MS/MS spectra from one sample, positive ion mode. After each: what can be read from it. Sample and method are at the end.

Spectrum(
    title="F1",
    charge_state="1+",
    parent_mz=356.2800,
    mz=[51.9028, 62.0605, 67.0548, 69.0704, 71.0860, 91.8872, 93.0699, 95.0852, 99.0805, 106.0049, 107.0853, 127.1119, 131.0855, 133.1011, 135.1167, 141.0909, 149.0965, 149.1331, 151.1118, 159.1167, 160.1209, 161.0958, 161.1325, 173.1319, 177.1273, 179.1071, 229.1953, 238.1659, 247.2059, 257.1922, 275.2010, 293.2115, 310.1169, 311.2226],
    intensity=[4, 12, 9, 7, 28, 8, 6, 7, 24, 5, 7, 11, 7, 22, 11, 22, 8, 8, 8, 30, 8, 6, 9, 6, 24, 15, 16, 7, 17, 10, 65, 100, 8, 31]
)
Ion formula C20H38NO4+; adduct and structure open. Estimated probability 0.91. Eluted at 10.0 min.
Assigned peaks: 67.0548 C5H7+; 69.0704 C5H9+; 71.0860 C5H11+; 93.0699 C7H9+; 95.0852 C7H11+; 99.0805 C6H11O+; 107.0853 C8H11+; 127.1119 C8H15O+; 131.0855 C10H11+; 133.1011 C10H13+; 135.1167 C10H15+; 141.0909 C8H13O2+; 149.0965 C10H13O+; 149.1331 C11H17+; 151.1118 C10H15O+; 159.1167 C12H15+; 161.0958 C11H13O+; 161.1325 C12H17+; 173.1319 C13H17+; 177.1273 C12H17O+; 179.1071 C11H15O2+; 229.1953 C17H25+; 247.2059 C17H27O+; 275.2010 C18H27O2+ (loss of C2H11NO2); 293.2115 C18H29O3+ (loss of C2H9NO); 311.2226 C18H31O4+ (loss of C2H7N)

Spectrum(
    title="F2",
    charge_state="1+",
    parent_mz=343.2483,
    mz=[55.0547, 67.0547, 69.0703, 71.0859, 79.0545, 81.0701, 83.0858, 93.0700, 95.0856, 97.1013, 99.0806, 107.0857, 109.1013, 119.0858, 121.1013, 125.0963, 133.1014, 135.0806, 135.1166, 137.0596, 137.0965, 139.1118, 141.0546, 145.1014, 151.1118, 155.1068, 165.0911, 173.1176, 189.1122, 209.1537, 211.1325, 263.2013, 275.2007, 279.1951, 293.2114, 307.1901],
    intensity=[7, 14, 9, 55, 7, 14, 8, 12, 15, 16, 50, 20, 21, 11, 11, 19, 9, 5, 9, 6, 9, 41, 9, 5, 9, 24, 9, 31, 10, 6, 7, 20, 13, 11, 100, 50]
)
Likely formula C19H34O5 ([M+H]+, ion C19H35O5+). Estimated probability 0.94. Eluted at 10.3 min.
Assigned peaks: 55.0547 C4H7+; 67.0547 C5H7+; 69.0703 C5H9+; 71.0859 C5H11+; 79.0545 C6H7+; 81.0701 C6H9+; 83.0858 C6H11+; 93.0700 C7H9+; 95.0856 C7H11+; 97.1013 C7H13+; 99.0806 C6H11O+; 107.0857 C8H11+; 109.1013 C8H13+; 119.0858 C9H11+; 121.1013 C9H13+; 125.0963 C8H13O+; 133.1014 C10H13+; 135.0806 C9H11O+; 135.1166 C10H15+; 137.0596 C8H9O2+; 137.0965 C9H13O+; 139.1118 C9H15O+; 141.0546 C7H9O3+; 145.1014 C11H13+; 151.1118 C10H15O+; 155.1068 C9H15O2+; 165.0911 C10H13O2+; 173.1176 C9H17O3+; 189.1122 C9H17O4+; 209.1537 C13H21O2+; 211.1325 C12H19O3+; 263.2013 C17H27O2+ (loss of C2H8O3); 275.2007 C18H27O2+ (loss of CH8O3); 279.1951 C17H27O3+ (loss of C2H8O2); 293.2114 C18H29O3+ (loss of CH6O2)

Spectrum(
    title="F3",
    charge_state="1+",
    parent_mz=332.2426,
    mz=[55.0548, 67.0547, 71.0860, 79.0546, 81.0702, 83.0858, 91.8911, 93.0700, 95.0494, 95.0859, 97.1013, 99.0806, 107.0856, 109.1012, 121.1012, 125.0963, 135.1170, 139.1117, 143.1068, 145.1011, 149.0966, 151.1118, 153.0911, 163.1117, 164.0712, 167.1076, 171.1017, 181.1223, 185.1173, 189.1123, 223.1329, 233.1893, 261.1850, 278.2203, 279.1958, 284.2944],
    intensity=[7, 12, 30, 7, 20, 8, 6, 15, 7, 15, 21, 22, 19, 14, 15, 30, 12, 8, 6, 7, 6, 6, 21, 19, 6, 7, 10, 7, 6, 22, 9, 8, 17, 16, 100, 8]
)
Likely formula C17H30O5 ([M+NH4]+, ion C17H34NO5+). Estimated probability 0.94. Eluted at 10.4 min.
Assigned peaks: 55.0548 C4H7+; 67.0547 C5H7+; 71.0860 C5H11+; 79.0546 C6H7+; 81.0702 C6H9+; 83.0858 C6H11+; 93.0700 C7H9+; 95.0494 C6H7O+; 95.0859 C7H11+; 97.1013 C7H13+; 99.0806 C6H11O+; 107.0856 C8H11+; 109.1012 C8H13+; 121.1012 C9H13+; 125.0963 C8H13O+; 135.1170 C10H15+; 139.1117 C9H15O+; 143.1068 C8H15O2+; 145.1011 C11H13+; 149.0966 C10H13O+; 151.1118 C10H15O+; 153.0911 C9H13O2+; 163.1117 C11H15O+; 164.0712 C9H10NO2+; 167.1076 C10H15O2+; 171.1017 C9H15O3+; 181.1223 C11H17O2+; 185.1173 C10H17O3+; 189.1123 C9H17O4+; 233.1893 C16H25O+ (loss of CH9NO4); 261.1850 C17H25O2+ (loss of H9NO3); 279.1958 C17H27O3+ (loss of 2 H2O + NH3)

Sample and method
Source given for the study: 818|Bacteroides thetaiotaomicron
Mass spectrometer: Q Exactive
Preparation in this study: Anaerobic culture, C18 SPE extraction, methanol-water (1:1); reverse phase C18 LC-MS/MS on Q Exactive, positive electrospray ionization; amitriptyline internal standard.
Time: 0 h
Treatment: Tomato extract
Medium: PSB
Extract: C18 SPE, methanol-water (1:1)
Method: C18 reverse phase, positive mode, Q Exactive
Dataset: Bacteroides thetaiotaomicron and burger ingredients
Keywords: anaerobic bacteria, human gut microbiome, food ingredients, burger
